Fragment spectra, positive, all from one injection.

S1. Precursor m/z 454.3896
{"peakList": [[83.0858, 71, "C6H11+"], [123.1170, 52, "C9H15+"], [137.1327, 36, "C10H17+"], [267.2321, 31, "C17H31O2+"], [319.3362, 31, "C23H43+"], [347.3317, 47, "C24H43O+"], [365.3423, 100, "C24H45O2+"], [375.3268, 33, "C25H43O2+"], [393.3372, 24, "C25H45O3+"], [411.3475, 41, "C25H47O4+"]]}
Annotation: Ion formula C27H52NO4+; adduct and structure open. Confidence 0.98. RT = 709 s

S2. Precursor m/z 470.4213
{"peakList": [[83.0858, 89, "C6H11+"], [95.0856, 29, "C7H11+"], [109.1013, 33, "C8H13+"], [123.1169, 61, "C9H15+"], [137.1325, 32, "C10H17+"], [211.1333, 70, "C12H19O3+"], [347.3322, 38], [365.3424, 100, "C24H45O2+"], [375.3257, 31, "C25H43O2+"], [411.3491, 39]]}
Annotation: Ion formula C28H56NO4+; adduct and structure open. Confidence 0.97. RT = 709 s

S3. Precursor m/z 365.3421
{"peakList": [[81.0702, 35, "C6H9+"], [83.0858, 38, "C6H11+"], [95.0857, 45, "C7H11+"], [97.1013, 18, "C7H13+"], [109.1014, 38, "C8H13+"], [123.1171, 100, "C9H15+"], [135.1168, 15, "C10H15+"], [137.1328, 76, "C10H17+"], [151.1483, 15, "C11H19+"], [319.3369, 14, "C23H43+"]]}
Annotation: Ion formula C24H45O2+; adduct and structure open. Confidence 1.00. RT = 710 s

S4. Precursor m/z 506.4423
{"peakList": [[83.0858, 19, "C6H11+"], [89.0599, 100], [95.0857, 10, "C7H11+"], [97.1014, 23, "C7H13+"], [111.1171, 11, "C8H15+"], [133.0862, 59], [177.1126, 11], [239.1492, 25, "C10H23O6+"], [489.4159, 17, "C28H57O6+"], [506.4401, 10, "precursor"]]}
Annotation: Likely formula C28H56O6 ([M+NH4]+, ion C28H60NO6+). Likely class: Organooxygen compounds. Confidence 0.98. RT = 714 s.
Structure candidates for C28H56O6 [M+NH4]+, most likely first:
0.49 CCCCCCCCC=CCCCCCCCCOCCOCCOCCOCCOCCO
0.51 not listed

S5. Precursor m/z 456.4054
{"peakList": [[83.0858, 68, "C6H11+"], [95.0857, 39, "C7H11+"], [97.1013, 27, "C7H13+"], [109.1015, 30, "C8H13+"], [123.1171, 34, "C9H15+"], [137.1330, 27, "C10H17+"], [151.1483, 38, "C11H19+"], [347.3310, 51, "C24H43O+"], [365.3417, 63, "C24H45O2+"], [379.3579, 100, "C25H47O2+"]]}
Annotation: Ion formula C27H54NO4+; adduct and structure open. Confidence 0.98. RT = 715 s

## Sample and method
Source given for the study: environmental samples
Instrument: Q Exactive
Preparation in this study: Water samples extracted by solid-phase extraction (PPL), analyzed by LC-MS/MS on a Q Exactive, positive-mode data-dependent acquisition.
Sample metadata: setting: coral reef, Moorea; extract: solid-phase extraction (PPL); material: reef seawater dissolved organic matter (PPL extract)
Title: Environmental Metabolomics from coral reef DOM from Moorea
